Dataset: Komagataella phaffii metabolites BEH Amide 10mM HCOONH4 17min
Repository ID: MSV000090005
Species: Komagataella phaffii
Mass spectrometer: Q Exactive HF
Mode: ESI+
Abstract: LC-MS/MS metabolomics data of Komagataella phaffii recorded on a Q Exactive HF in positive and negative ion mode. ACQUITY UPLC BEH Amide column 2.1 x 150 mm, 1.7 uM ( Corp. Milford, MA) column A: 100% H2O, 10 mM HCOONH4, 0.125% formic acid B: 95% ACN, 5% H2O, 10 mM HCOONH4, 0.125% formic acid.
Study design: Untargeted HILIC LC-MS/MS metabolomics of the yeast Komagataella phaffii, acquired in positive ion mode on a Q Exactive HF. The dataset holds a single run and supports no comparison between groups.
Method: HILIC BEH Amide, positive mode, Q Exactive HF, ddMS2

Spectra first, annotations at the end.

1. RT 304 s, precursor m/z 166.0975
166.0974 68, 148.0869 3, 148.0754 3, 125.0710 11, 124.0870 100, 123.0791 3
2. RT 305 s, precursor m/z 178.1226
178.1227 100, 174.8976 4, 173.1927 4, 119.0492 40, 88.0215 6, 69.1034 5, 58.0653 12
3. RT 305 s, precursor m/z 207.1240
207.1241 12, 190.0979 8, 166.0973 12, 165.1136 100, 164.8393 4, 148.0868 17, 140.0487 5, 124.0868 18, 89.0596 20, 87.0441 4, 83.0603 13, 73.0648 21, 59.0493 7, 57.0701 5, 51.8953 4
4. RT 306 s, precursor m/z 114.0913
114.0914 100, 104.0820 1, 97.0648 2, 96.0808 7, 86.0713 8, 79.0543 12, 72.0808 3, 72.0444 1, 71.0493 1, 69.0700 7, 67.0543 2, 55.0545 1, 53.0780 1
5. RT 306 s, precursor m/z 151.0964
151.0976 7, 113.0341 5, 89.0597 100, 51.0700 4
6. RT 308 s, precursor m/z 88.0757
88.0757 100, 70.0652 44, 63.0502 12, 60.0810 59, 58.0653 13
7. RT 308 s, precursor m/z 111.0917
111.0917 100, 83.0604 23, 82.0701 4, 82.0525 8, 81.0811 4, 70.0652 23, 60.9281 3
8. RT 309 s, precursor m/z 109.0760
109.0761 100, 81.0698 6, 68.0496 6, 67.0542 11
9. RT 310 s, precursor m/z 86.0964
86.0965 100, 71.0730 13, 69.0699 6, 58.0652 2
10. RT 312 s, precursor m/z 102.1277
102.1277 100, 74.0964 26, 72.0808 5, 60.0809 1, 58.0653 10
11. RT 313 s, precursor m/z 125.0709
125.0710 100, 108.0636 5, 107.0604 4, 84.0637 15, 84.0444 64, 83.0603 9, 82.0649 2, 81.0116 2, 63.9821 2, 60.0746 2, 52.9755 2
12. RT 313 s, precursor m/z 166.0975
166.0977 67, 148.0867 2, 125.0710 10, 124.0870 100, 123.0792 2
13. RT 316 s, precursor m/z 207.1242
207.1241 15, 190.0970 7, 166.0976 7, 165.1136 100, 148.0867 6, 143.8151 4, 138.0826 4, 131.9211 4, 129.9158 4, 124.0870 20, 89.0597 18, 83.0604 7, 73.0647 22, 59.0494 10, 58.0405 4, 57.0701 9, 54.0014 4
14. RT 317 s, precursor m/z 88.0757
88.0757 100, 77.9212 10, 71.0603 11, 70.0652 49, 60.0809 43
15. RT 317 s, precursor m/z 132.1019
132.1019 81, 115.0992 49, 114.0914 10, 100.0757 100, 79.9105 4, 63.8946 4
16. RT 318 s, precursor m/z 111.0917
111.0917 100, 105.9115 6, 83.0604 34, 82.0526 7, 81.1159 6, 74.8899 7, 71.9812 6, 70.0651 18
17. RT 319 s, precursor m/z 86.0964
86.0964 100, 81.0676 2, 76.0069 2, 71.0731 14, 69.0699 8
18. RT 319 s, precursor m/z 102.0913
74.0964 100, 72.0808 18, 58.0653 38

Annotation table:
1 (166.0975): Likely formula C8H11N3O ([M+H]+, ion C8H12N3O+). Class: Organonitrogen compounds.
Assigned peaks: 166.0974 precursor | 125.0710 C6H9N2O+ (loss of C2H3N) | 124.0870 C6H10N3+ (loss of C2H2O)
Possible structures for C8H11N3O [M+H]+ (probability): N-(4,6-dimethylpyrimidin-2-yl)acetamide, CC(=O)Nc1nc(C)cc(C)n1 0.05 | N-(2,5-dimethylpyrimidin-4-yl)acetamide, CC(=O)Nc1nc(C)ncc1C (in silico) 0.05 | other 0.90
2 (178.1226): Composition C11H16NO+; not identified further.
Assigned peaks: 178.1227 precursor | 119.0492 C8H7O+ (loss of C3H9N) | 58.0653 C3H8N+
Possible structures for C11H16NO [M]+ (probability): (3-formylphenyl)methyl-trimethylazanium, C[N+](C)(C)Cc1cccc(C=O)c1 0.17 | (2-formylphenyl)methyl-trimethylazanium, C[N+](C)(C)Cc1ccccc1C=O 0.17 | trimethyl(phenacyl)azanium, C[N+](C)(C)CC(=O)c1ccccc1 0.16 | (4-formylphenyl)methyl-trimethylazanium, C[N+](C)(C)Cc1ccc(C=O)cc1 0.04 | other 0.46
3 (207.1240): Composition C10H15N4O+; not identified further.
Assigned peaks: 207.1241 precursor | 190.0979 C10H12N3O+ (loss of NH3) | 166.0973 C8H12N3O+ (loss of C2H3N) | 165.1136 C8H13N4+ (loss of C2H2O) | 148.0868 C8H10N3+ (loss of C2H5NO) | 124.0868 C6H10N3+ (loss of C4H5NO) | 83.0603 C4H7N2+ | 73.0648 C4H9O+ | 59.0493 C3H7O+ | 57.0701 C4H9+
4 (114.0913): Composition C6H12NO+; not identified further.
Assigned peaks: 114.0914 precursor | 97.0648 C6H9O+ (loss of NH3) | 96.0808 C6H10N+ (loss of H2O) | 79.0543 C6H7+ (loss of H2O + NH3) | 72.0808 C4H10N+ (loss of C2H2O) | 72.0444 C3H6NO+ (loss of C3H6) | 71.0493 C4H7O+ (loss of C2H5N) | 69.0700 C5H9+ (loss of CH3NO) | 67.0543 C5H7+ (loss of CH5NO) | 55.0545 C4H7+ (loss of C2H5NO)
Possible structures for C6H11NO [M+H]+ (probability): Caprolactam, OC1=NCCCCC1 0.31 | 3-iminohexan-2-one, CCCC(=N)C(C)=O 0.05 | other 0.64
5 (151.0964): Likely formula C6H14O4 ([M+H]+, ion C6H15O4+).
Assigned peaks: 151.0976 precursor | 89.0597 C4H9O2+ (loss of C2H6O2)
Possible structures for C6H14O4 [M+H]+ (probability): Triethylene glycol, OCCOCCOCCO 0.49 | other 0.51
6 (88.0757): Likely formula C4H9NO ([M+H]+, ion C4H10NO+).
Assigned peaks: 88.0757 precursor | 70.0652 C4H8N+ (loss of H2O) | 60.0810 C3H10N+ (loss of CO) | 58.0653 C3H8N+ (loss of CH2O)
Possible structures for C4H9NO [M+H]+ (probability): Morpholine, C1COCCN1 0.36 | 3-aminobut-3-en-2-ol, C=C(N)C(C)O 0.18 | 2-(methylamino)cyclopropan-1-ol, CNC1CC1O 0.10 | 2-(1-Aziridinyl)ethanol, OCCN1CC1 0.03 | other 0.33
7 (111.0917): Composition C6H11N2+; not identified further.
Assigned peaks: 111.0917 precursor | 83.0604 C4H7N2+ (loss of C2H4) | 70.0652 C4H8N+ (loss of C2H3N)
8 (109.0760): Composition C6H9N2+; not identified further. Class: Diazines.
Assigned peaks: 109.0761 precursor | 68.0496 C4H6N+ (loss of C2H3N) | 67.0542 C5H7+ (loss of CH2N2)
9 (86.0964): Composition C5H12N+; not identified further.
Assigned peaks: 86.0965 precursor | 69.0699 C5H9+ (loss of NH3) | 58.0652 C3H8N+ (loss of C2H4)
10 (102.1277): Likely formula C6H15N ([M+H]+, ion C6H16N+).
Assigned peaks: 102.1277 precursor | 74.0964 C4H12N+ (loss of C2H4) | 72.0808 C4H10N+ (loss of C2H6) | 58.0653 C3H8N+ (loss of C3H8)
Possible structures for C6H15N [M+H]+ (probability): Triethylamine, CCN(CC)CC 0.45 | other 0.55
11 (125.0709): Composition C6H9N2O+; not identified further.
Assigned peaks: 125.0710 precursor | 107.0604 C6H7N2+ (loss of H2O) | 84.0444 C4H6NO+ (loss of C2H3N) | 83.0603 C4H7N2+ (loss of C2H2O)
12 (166.0975): Likely formula C8H11N3O ([M+H]+, ion C8H12N3O+).
Assigned peaks: 166.0977 precursor | 125.0710 C6H9N2O+ (loss of C2H3N) | 124.0870 C6H10N3+ (loss of C2H2O)
Possible structures for C8H11N3O [M+H]+ (probability): N-(4,6-dimethylpyrimidin-2-yl)acetamide, CC(=O)Nc1nc(C)cc(C)n1 0.05 | N-(2,5-dimethylpyrimidin-4-yl)acetamide, CC(=O)Nc1nc(C)ncc1C (in silico) 0.05 | other 0.90
13 (207.1242): Composition C10H15N4O+; not identified further.
Assigned peaks: 207.1241 precursor | 190.0970 C10H12N3O+ (loss of NH3) | 166.0976 C8H12N3O+ (loss of C2H3N) | 165.1136 C8H13N4+ (loss of C2H2O) | 148.0867 C8H10N3+ (loss of C2H5NO) | 124.0870 C6H10N3+ (loss of C4H5NO) | 83.0604 C4H7N2+ | 73.0647 C4H9O+ | 59.0494 C3H7O+ | 57.0701 C4H9+
14 (88.0757): Likely formula C4H9NO ([M+H]+, ion C4H10NO+).
Assigned peaks: 88.0757 precursor | 70.0652 C4H8N+ (loss of H2O) | 60.0809 C3H10N+ (loss of CO)
Possible structures for C4H9NO [M+H]+ (probability): Morpholine, C1COCCN1 0.32 | 2-(1-Aziridinyl)ethanol, OCCN1CC1 0.09 | Dimethylacetamide, CC(=O)N(C)C 0.04 | other 0.55
15 (132.1019): Likely formula C6H13NO2 ([M+H]+, ion C6H14NO2+).
Assigned peaks: 132.1019 precursor | 114.0914 C6H12NO+ (loss of H2O) | 100.0757 C5H10NO+ (loss of CH4O)
Possible structures for C6H13NO2 [M+H]+ (probability): 4-ethyl-4-oxidomorpholin-4-ium, CC[N+]1([O-])CCOCC1 0.19 | 1-nitrohexane, CCCCCC[N+](=O)[O-] 0.04 | other 0.77
16 (111.0917): Composition C6H11N2+; not identified further.
Assigned peaks: 111.0917 precursor | 83.0604 C4H7N2+ (loss of C2H4) | 70.0651 C4H8N+ (loss of C2H3N)
17 (86.0964): Composition C5H12N+; not identified further. May be an in-source fragment.
Assigned peaks: 86.0964 precursor | 69.0699 C5H9+ (loss of NH3)
18 (102.0913): Composition C5H12NO+; not identified further.
Assigned peaks: 74.0964 C4H12N+ (loss of CO) | 72.0808 C4H10N+ (loss of CH2O) | 58.0653 C3H8N+ (loss of C2H4O)
